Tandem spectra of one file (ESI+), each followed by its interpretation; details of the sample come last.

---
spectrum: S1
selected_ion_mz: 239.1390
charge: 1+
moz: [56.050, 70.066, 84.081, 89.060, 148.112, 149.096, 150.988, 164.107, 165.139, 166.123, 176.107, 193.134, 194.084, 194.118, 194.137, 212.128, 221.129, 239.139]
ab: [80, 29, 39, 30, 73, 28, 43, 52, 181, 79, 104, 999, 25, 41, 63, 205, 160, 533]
label: ["C3H6N+", null, null, null, "C10H14N+ loss of C2H5NO3", null, null, "C10H14NO+ loss of C2H5NO2", "C10H17N2+ loss of C2H2O3", "C10H16NO+ loss of C2H3NO2", "C11H14NO+ loss of CH5NO2", "C11H17N2O+ loss of CH2O2", null, "C11H16NO2+ loss of CH3NO", null, "C11H18NO3+ loss of HCN", "C12H17N2O2+ loss of H2O", "C12H19N2O3+ precursor"]
Call: Composition C12H19N2O3+; not identified further. Class: Carboxylic acids and derivatives. Estimated probability 0.98. It comes off at 8.1 min. Collision energy 35.
Ranked candidates for C12H18N2O3 [M+H]+: O=C(O)C1C2CNCC(C2)C2CCCC(=O)N21 (4%); 2-amino-6-(2-formyl-5-methylpyrrol-1-yl)hexanoic acid, Cc1ccc(C=O)n1CCCCC(N)C(=O)O (in silico) (4%); O=C(O)C1CC2(CN1)CC1(CCCC1)NC2=O (3%); something else (89%)

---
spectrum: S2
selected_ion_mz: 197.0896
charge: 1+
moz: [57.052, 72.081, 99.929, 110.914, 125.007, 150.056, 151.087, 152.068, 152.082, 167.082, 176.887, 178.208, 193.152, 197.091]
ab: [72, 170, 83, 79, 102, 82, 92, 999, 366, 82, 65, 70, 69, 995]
label: [null, "C4H10N+", null, null, null, null, null, "C6H11NNaO2+ loss of CH3NO", null, null, null, null, null, "C7H14N2NaO3+ precursor"]
Call: C7H14N2NaO3+; most likely C7H14N2O3 as [M+Na]+. No structure assigned. Another ion of the same compound would help confirm this. Estimated probability 0.91. It comes off at 8.1 min. Collision energy 35.

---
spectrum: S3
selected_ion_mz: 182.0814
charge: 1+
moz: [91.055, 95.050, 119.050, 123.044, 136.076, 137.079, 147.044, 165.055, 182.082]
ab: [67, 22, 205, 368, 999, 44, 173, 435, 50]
label: ["C7H7+ loss of C2H5NO3", "C6H7O+ loss of C3H5NO2", "C8H7O+ loss of CH5NO2", "C7H7O2+ loss of C2H5NO", "C8H10NO+ loss of CH2O2", null, "C9H7O2+ loss of H2O + NH3", "C9H9O3+ loss of NH3", "C9H12NO3+ precursor"]
Call: C9H11NO3, seen as [M+H]+. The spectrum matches Tyrosine, NC(Cc1ccc(O)cc1)C(=O)O (MSI level 2). (Organic acids and derivatives > Carboxylic acids and derivatives). It comes off at 8.2 min. Collision energy 35.

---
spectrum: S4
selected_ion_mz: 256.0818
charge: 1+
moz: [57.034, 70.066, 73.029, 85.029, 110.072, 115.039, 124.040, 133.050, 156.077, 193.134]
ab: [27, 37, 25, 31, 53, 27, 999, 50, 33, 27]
label: [null, null, null, null, null, null, "C6H6NO2+", "C5H9O4+", null, null]
Call: Composition C11H14NO6+; not identified further. Estimated probability 0.99. It comes off at 8.0 min. Collision energy 35.
Ranked candidates: ribosylnicotinic acid, O=C([O-])c1ccc[n+](C2OC(CO)C(O)C2O)c1 as [M]+ (30%); O=C([O-])c1ccc[n+](C2OCC(O)C(O)C2O)c1 as [M+H]+ (4%); something else (66%)

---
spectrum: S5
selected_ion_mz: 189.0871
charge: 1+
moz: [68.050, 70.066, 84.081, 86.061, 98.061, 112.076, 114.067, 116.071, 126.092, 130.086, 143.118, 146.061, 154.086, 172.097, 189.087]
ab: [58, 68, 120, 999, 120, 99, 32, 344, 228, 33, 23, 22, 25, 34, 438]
label: ["C4H6N+", "C4H8N+", "C5H10N+", "C4H8NO+", "C5H8NO+ loss of C2H5NO3", "C6H10NO+ loss of CH3NO3", null, "C5H10NO2+ loss of C2H3NO2", null, null, null, null, null, null, "C7H13N2O4+ precursor"]
Call: C7H13N2O4+; most likely C7H12N2O4 as [M+H]+. No structure assigned. Class: Carboxylic acids and derivatives. Estimated probability 0.97. It comes off at 8.1 min. Collision energy 35.
Ranked candidates for C7H12N2O4 [M+H]+: O=C(O)CNC(=O)C1CC(O)CN1 (36%); something else (64%)

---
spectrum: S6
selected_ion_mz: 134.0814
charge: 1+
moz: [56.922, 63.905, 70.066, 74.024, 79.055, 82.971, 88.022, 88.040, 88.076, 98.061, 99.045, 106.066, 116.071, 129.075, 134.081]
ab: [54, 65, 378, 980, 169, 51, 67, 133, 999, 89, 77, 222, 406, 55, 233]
label: [null, null, "C4H8N+ loss of CH2O2 + H2O", "C2H4NO2+ loss of C3H8O", null, null, null, "C3H6NO2+ loss of C2H6O", "C4H10NO+ loss of CH2O2", "C5H8NO+ loss of 2 H2O", "C5H7O2+ loss of H2O + NH3", null, "C5H10NO2+ loss of H2O", null, "C5H12NO3+ precursor"]
Call: C5H12NO3+; most likely C5H11NO3 as [M+H]+. No structure assigned. Class: Carboxylic acids and derivatives. Estimated probability 0.95. It comes off at 8.1 min. Collision energy 35.
Ranked candidates for C5H11NO3 [M+H]+: 2-amino-4-hydroxypentanoic acid, CC(O)CC(N)C(=O)O (13%); CCC(O)C(N)C(=O)O (4%); 2-Amino-4-hydroxy-3-methylbutanoic acid, CC(CO)C(N)C(=O)O (4%); NC(CCCO)C(=O)O (4%); something else (75%)

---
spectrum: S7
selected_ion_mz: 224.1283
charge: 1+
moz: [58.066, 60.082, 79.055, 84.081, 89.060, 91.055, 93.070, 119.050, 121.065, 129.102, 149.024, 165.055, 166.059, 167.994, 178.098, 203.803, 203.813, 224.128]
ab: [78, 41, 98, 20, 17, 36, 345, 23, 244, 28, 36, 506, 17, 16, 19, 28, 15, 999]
label: ["C3H8N+", "C3H10N+", "C6H7+", null, null, "C7H7+", "C7H9+", "C8H7O+", "C8H9O+", null, null, "C9H9O3+ loss of C3H9N", null, null, null, null, null, "C12H18NO3+ precursor"]
Call: Composition C12H18NO3+; not identified further. Estimated probability 1.00. It comes off at 8.2 min. Collision energy 35.
Ranked candidates for C12H18NO3 [M]+: tyrosine betaine, C[N+](C)(C)C(Cc1ccc(O)cc1)C(=O)O (10%); C[N+](C)(C)CC(OC(=O)O)c1ccccc1 (in silico) (5%); something else (85%)

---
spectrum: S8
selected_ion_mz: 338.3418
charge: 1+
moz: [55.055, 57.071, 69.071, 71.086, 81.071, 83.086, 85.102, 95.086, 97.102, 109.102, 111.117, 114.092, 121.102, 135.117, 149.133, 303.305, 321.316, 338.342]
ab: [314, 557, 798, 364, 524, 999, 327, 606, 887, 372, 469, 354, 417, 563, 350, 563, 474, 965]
label: ["C4H7+", "C4H9+", "C5H9+", "C5H11+", "C6H9+", "C6H11+", "C6H13+", "C7H11+", "C7H13+", "C8H13+", "C8H15+", "C6H12NO+", "C9H13+", "C10H15+", "C11H17+", null, "C22H41O+ loss of NH3", "C22H44NO+ precursor"]
Call: Composition C22H44NO+; not identified further. Class: Fatty Acyls. Estimated probability 1.00. It comes off at 8.1 min. Collision energy 35.

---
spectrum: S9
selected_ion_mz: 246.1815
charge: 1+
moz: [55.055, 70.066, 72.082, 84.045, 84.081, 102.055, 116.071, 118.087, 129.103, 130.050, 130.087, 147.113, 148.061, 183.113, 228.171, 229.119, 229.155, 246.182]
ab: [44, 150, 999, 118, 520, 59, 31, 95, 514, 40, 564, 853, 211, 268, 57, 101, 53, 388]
label: ["C4H7+", "C4H8N+", "C4H10N+", "C4H6NO+", "C5H10N+", "C4H8NO2+", "C5H10NO2+", "C5H12NO2+", "C6H13N2O+", "C5H8NO3+", "C6H12NO2+", "C6H15N2O2+ loss of C5H9NO", null, "C9H15N2O2+ loss of C2H9NO", "C11H22N3O2+ loss of H2O", null, "C11H21N2O3+ loss of NH3", "C11H24N3O3+ precursor"]
Call: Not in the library, but it fragments like isoleucyl-lysine (CCC(C)C(N)C(=O)NC(CCCCN)C(=O)O) offset by -14.0157 = -CH2. 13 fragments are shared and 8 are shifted. Likely C11H23N3O3, observed as [M+H]+. Reads as one CH2 fewer (demethylated form or lower homolog). Treat the relationship as a lead only. It comes off at 8.1 min. Collision energy 35.

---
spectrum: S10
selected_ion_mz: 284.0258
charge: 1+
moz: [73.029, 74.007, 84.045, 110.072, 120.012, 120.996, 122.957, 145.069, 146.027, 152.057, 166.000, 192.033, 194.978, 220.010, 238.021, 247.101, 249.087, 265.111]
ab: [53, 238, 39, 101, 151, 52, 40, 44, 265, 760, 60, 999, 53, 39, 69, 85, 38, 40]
label: ["C3H5O2+", "C2H4NS+", null, null, "C3H6NO2S+", "C3H5O3S+", "C2H3O2S2+", "C7H13OS+", "C5H8NO2S+", null, "C4H8NO2S2+", "C6H10NO4S+ loss of C2H4O2S", "C5H7O4S2+ loss of C3H7NO2", null, "C7H12NO4S2+ loss of CH2O2", null, null, null]
Call: C8H14NO6S2+; most likely C8H13NO6S2 as [M+H]+. No structure assigned. Class: Carboxylic acids and derivatives. Estimated probability 0.97. It comes off at 8.2 min. Collision energy 35.

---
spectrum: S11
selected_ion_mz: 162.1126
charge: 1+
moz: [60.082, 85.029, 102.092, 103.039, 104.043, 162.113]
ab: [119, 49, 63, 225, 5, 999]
label: ["C3H10N+", "C4H5O2+ loss of C3H11NO", "C5H12NO+ loss of C2H4O2", "C4H7O3+ loss of C3H9N", null, "C7H16NO3+ precursor"]
Call: Composition C7H16NO3+; not identified further. Estimated probability 1.00. It comes off at 8.0 min. Collision energy 35.

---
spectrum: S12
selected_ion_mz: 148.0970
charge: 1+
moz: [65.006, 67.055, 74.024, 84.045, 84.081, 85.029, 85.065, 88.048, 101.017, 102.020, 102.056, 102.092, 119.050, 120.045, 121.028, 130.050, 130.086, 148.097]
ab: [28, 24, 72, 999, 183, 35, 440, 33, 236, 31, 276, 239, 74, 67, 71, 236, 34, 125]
label: [null, null, "C2H4NO2+ loss of C4H10O", "C4H6NO+ loss of C2H8O2", "C5H10N+ loss of CH2O2 + H2O", null, "C5H9O+ loss of CH5NO2", null, null, null, "C4H8NO2+ loss of C2H6O", "C5H12NO+ loss of CH2O2", null, null, null, null, null, "C6H14NO3+ precursor"]
Call: Composition C6H14NO3+; not identified further. Estimated probability 1.00. It comes off at 8.0 min. Collision energy 35.

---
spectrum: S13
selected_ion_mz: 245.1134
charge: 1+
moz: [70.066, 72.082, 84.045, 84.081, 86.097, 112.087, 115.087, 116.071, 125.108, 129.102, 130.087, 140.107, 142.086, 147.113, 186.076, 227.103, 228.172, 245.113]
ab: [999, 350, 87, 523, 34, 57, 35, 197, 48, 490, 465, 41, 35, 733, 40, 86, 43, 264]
label: ["C4H8N+", "C4H10N+", "C4H6NO+", "C5H10N+", null, null, null, "C5H10NO2+", "C7H13N2+", "C6H13N2O+", "C6H12NO2+", "C8H14NO+", null, "C6H15N2O2+ loss of C4H2O3", "C8H12NO4+ loss of C2H5NO", "C10H15N2O4+ loss of H2O", null, "C10H17N2O5+ precursor"]
Call: C10H17N2O5+; most likely C10H16N2O5 as [M+H]+. No structure assigned. Class: Carboxylic acids and derivatives. Estimated probability 0.92. It comes off at 8.1 min. Collision energy 35.
Ranked candidates for C10H16N2O5 [M+H]+: Prolylglutamic acid, O=C(O)CCC(NC(=O)C1CCCN1)C(=O)O (6%); 6-amino-2-[[(Z)-3-carboxyprop-2-enoyl]amino]hexanoic acid, NCCCCC(NC(=O)C=CC(=O)O)C(=O)O (4%); something else (90%)

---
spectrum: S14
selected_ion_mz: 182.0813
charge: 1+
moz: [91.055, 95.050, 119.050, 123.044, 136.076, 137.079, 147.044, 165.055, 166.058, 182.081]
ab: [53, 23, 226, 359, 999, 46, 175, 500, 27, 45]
label: ["C7H7+ loss of C2H5NO3", "C6H7O+ loss of C3H5NO2", "C8H7O+ loss of CH5NO2", "C7H7O2+ loss of C2H5NO", "C8H10NO+ loss of CH2O2", null, "C9H7O2+ loss of H2O + NH3", "C9H9O3+ loss of NH3", null, "C9H12NO3+ precursor"]
Call: C9H11NO3, seen as [M+H]+. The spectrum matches Tyrosine, NC(Cc1ccc(O)cc1)C(=O)O (MSI level 2). It comes off at 8.0 min. Collision energy 35.

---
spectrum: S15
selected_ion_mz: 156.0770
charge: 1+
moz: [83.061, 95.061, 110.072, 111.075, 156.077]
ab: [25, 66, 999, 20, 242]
label: [null, "C5H7N2+ loss of CH3NO2", "C5H8N3+ loss of CH2O2", null, "C6H10N3O2+ precursor"]
Call: Composition C6H10N3O2+; not identified further. Class: Carboxylic acids and derivatives. Possibly formed in the source. Estimated probability 1.00. It comes off at 8.1 min. Collision energy 35.

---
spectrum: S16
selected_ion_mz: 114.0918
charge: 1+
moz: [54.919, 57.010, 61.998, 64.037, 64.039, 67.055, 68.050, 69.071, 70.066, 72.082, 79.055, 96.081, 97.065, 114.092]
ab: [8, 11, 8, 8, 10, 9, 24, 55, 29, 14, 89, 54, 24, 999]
label: [null, null, null, null, null, "C5H7+ loss of CH5NO", "C4H6N+ loss of C2H6O", "C5H9+ loss of CH3NO", "C4H8N+ loss of C2H4O", "C4H10N+ loss of C2H2O", "C6H7+ loss of H2O + NH3", "C6H10N+ loss of H2O", "C6H9O+ loss of NH3", "C6H12NO+ precursor"]
Call: Composition C6H12NO+; not identified further. Estimated probability 1.00. It comes off at 8.2 min. Collision energy 35.

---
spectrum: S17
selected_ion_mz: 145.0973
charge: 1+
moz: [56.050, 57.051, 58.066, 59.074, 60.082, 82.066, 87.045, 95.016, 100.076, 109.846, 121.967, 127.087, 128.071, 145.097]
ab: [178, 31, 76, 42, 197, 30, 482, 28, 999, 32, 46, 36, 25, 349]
label: ["C3H6N+ loss of C3H7NO2", null, "C3H8N+ loss of C3H5NO2", null, "C3H10N+ loss of C3H3NO2", null, "C4H7O2+ loss of C2H6N2", null, "C5H10NO+ loss of CH3NO", null, null, null, null, "C6H13N2O2+ precursor"]
Call: Composition C6H13N2O2+; not identified further. Estimated probability 0.99. It comes off at 8.0 min. Collision energy 35.

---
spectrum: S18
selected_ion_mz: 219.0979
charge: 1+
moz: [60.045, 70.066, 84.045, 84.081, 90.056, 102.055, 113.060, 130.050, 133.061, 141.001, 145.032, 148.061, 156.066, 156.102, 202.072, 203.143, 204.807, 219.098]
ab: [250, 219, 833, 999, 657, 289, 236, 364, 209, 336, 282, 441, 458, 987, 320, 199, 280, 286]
label: ["C2H6NO+", "C4H8N+", "C4H6NO+", "C5H10N+", "C3H8NO2+", "C4H8NO2+", "C6H9O2+", "C5H8NO3+ loss of C3H7NO2", "C4H9N2O3+ loss of C4H6O2", null, null, "C5H10NO4+ loss of C3H5NO", "C7H10NO3+ loss of CH5NO2", null, "C8H12NO5+ loss of NH3", null, null, "C8H15N2O5+ precursor"]
Call: C8H15N2O5+; most likely C8H14N2O5 as [M+H]+. No structure assigned. Class: Carboxylic acids and derivatives. Estimated probability 0.95. It comes off at 8.2 min. Collision energy 35.
Ranked candidates for C8H14N2O5 [M+H]+: CC(NC(=O)CCC(N)C(=O)O)C(=O)O (11%); something else (89%)

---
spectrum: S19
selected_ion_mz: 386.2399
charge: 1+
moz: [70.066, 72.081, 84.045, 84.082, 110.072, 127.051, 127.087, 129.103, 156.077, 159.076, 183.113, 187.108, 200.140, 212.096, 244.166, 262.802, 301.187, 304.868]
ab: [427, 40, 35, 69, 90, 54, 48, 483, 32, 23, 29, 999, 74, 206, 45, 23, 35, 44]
label: ["C4H8N+", null, null, "C5H10N+", "C5H8N3+", "C5H7N2O2+", "C6H11N2O+", "C6H13N2O+", null, null, null, "C8H15N2O3+", "C9H18N3O2+", "C13H12N2O+•", "C11H22N3O3+", null, null, null]
Call: C17H32N5O5+; most likely C17H31N5O5 as [M+H]+. No structure assigned. Class: Polypeptides. Estimated probability 0.95. It comes off at 8.2 min. Collision energy 35.
Ranked candidates for C17H31N5O5 [M+H]+: CC(NC(=O)C1CCCN1C(=O)C(C)NC(=O)C(N)CCCCN)C(=O)O (in silico) (14%); CC(N)C(=O)NC(CCCCN)C(=O)N1CCCC1C(=O)NC(C)C(=O)O (in silico) (3%); something else (83%)

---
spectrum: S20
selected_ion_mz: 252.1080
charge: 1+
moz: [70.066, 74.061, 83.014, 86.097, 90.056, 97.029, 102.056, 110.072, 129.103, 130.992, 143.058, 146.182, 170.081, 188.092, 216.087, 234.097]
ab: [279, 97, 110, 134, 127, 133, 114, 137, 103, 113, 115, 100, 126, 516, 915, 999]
label: ["C4H8N+", "C3H8NO+", "C4H3O2+", "C5H12N+", "C3H8NO2+", "C5H5O2+", "C4H8NO2+", null, null, null, null, null, "C8H12NO3+ loss of CH6O4", "C8H14NO4+ loss of CH2O2 + H2O", "C9H14NO5+ loss of 2 H2O", "C9H16NO6+ loss of H2O"]
Call: C9H18NO7+; most likely C9H17NO7 as [M+H]+. No structure assigned. Estimated probability 0.98. It comes off at 8.2 min. Collision energy 35.

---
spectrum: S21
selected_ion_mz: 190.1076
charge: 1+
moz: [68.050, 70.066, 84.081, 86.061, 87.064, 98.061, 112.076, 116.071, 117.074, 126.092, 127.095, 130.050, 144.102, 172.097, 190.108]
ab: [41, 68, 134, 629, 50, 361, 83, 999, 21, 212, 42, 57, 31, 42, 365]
label: ["C4H6N+", "C4H8N+", "C5H10N+", "C4H8NO+", null, "C5H8NO+ loss of C3H8O3", "C6H10NO+ loss of C2H6O3", "C5H10NO2+ loss of C3H6O2", null, "C7H12NO+ loss of CH2O2 + H2O", null, "C5H8NO3+ loss of C3H8O", null, "C8H14NO3+ loss of H2O", "C8H16NO4+ precursor"]
Call: Composition C8H16NO4+; not identified further. Class: Carboxylic acids and derivatives. Estimated probability 1.00. It comes off at 8.1 min. Collision energy 35.

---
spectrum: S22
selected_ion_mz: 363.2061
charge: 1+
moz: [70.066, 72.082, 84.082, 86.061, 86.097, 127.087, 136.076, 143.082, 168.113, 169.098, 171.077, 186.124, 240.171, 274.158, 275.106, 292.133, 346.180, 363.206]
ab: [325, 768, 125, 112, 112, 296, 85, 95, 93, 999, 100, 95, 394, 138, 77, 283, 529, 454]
label: ["C4H8N+", "C4H10N+", "C5H10N+", "C4H8NO+", "C5H12N+", "C6H11N2O+", "C8H10NO+", "C6H11N2O2+", "C8H14N3O+", "C8H13N2O2+", "C7H11N2O3+", "C8H16N3O2+", "C12H22N3O2+", null, "C11H19N2O4S+ loss of C4H12N2", "C11H22N3O4S+ loss of C4H9N", "C15H28N3O4S+ loss of NH3", "C15H31N4O4S+ precursor"]
Call: C15H31N4O4S+; most likely C15H30N4O4S as [M+H]+. No structure assigned. Estimated probability 0.79. It comes off at 8.0 min. Collision energy 35.

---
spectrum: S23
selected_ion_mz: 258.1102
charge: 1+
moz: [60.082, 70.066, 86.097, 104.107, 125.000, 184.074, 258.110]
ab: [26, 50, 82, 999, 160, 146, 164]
label: ["C3H10N+", null, "C5H12N+", "C5H14NO+", "C2H6O4P+", "C5H15NO4P+ loss of C3H6O2", "C8H21NO6P+ precursor"]
Call: [M+H]+ of Glycero-3-phosphocholine (C8H20NO6P); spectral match. C[N+](C)(C)CCOP(=O)([O-])OCC(O)CO. Compound class: Lipids and lipid-like molecules / Glycerophospholipids. It comes off at 8.0 min. Collision energy 35.

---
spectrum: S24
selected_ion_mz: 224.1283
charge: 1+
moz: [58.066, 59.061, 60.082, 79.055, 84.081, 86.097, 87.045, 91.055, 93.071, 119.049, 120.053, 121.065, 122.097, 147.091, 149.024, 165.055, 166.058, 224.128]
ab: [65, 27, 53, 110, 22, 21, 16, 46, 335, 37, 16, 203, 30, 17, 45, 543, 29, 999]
label: ["C3H8N+", null, "C3H10N+", "C6H7+", "C5H10N+", null, null, "C7H7+", "C7H9+", "C8H7O+", null, "C8H9O+", "C8H12N+", null, null, "C9H9O3+ loss of C3H9N", null, "C12H18NO3+ precursor"]
Call: Composition C12H18NO3+; not identified further. Estimated probability 1.00. It comes off at 8.0 min. Collision energy 35.

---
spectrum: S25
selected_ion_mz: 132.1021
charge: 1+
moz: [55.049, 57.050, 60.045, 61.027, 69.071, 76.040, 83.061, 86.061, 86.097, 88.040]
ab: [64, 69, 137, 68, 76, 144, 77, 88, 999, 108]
label: [null, null, "C2H6NO+ loss of C4H8O", null, "C5H9+ loss of CH5NO2", "C2H6NO2+ loss of C4H8", null, "C4H8NO+ loss of C2H6O", "C5H12N+ loss of CH2O2", "C3H6NO2+ loss of C3H8"]
Call: Composition C6H14NO2+; not identified further. Class: Carboxylic acids and derivatives. Possibly formed in the source. Estimated probability 1.00. It comes off at 8.1 min. Collision energy 35.

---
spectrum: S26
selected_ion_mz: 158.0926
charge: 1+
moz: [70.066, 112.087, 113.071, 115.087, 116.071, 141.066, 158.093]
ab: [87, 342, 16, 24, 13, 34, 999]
label: ["C4H8N+ loss of C2H4N2O2", "C5H10N3+ loss of CH2O2", "C5H9N2O+ loss of CH3NO", "C5H11N2O+ loss of HNCO", null, "C6H9N2O2+ loss of NH3", "C6H12N3O2+ precursor"]
Call: Composition C6H12N3O2+; not identified further. Class: Carboxylic acids and derivatives. Estimated probability 1.00. It comes off at 8.1 min. Collision energy 35.

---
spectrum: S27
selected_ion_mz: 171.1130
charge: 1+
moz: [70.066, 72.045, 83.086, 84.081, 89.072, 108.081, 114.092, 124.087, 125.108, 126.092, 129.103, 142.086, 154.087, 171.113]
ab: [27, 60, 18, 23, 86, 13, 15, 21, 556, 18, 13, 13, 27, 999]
label: ["C4H8N+", "C3H6NO+ loss of C5H9NO", null, "C5H10N+ loss of C3H5NO2", "C3H9N2O+ loss of C5H6O", null, null, null, "C7H13N2+ loss of CH2O2", null, null, null, "C8H12NO2+ loss of NH3", "C8H15N2O2+ precursor"]
Call: C8H15N2O2+; most likely C8H14N2O2 as [M+H]+. No structure assigned. Class: Carboxylic acids and derivatives. Estimated probability 0.84. It comes off at 8.1 min. Collision energy 35.

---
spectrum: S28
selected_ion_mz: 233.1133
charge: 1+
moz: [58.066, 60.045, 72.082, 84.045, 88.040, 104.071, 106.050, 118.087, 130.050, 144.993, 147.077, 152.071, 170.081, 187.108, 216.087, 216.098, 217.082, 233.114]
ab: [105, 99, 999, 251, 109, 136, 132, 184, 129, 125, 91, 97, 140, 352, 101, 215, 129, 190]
label: ["C3H8N+", "C2H6NO+", "C4H10N+", "C4H6NO+", "C3H6NO2+", "C4H10NO2+", "C3H8NO3+", "C5H12NO2+", "C5H8NO3+", null, "C5H11N2O3+ loss of C4H6O2", "C8H10NO2+ loss of CH7NO3", "C8H12NO3+ loss of CH5NO2", "C8H15N2O3+ loss of CH2O2", "C9H14NO5+ loss of NH3", null, "C8H13N2O5+ loss of CH4", "C9H17N2O5+ precursor"]
Call: C9H17N2O5+; most likely C9H16N2O5 as [M+H]+. No structure assigned. Estimated probability 0.97. It comes off at 8.0 min. Collision energy 35.

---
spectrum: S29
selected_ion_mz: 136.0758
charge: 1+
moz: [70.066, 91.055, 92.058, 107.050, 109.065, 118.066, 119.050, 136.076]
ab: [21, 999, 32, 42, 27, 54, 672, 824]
label: [null, "C7H7+ loss of CH3NO", null, "C7H7O+ loss of CH3N", null, "C8H8N+ loss of H2O", "C8H7O+ loss of NH3", "C8H10NO+ precursor"]
Call: Composition C8H10NO+; not identified further. Possibly formed in the source. Estimated probability 1.00. It comes off at 8.0 min. Collision energy 35.

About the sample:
Species: Bacteroides thetaiotaomicron
Acquired on: Thermo Q-Exactive HF
Preparation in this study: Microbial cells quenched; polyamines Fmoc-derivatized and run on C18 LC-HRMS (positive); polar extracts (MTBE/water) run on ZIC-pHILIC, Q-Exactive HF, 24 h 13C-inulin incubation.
This injection: material: microbial cells; treatment: 13C-labelled inulin tracer; time: 24 h; method: HILIC-HRMS; strain: ATCC 29148
Title: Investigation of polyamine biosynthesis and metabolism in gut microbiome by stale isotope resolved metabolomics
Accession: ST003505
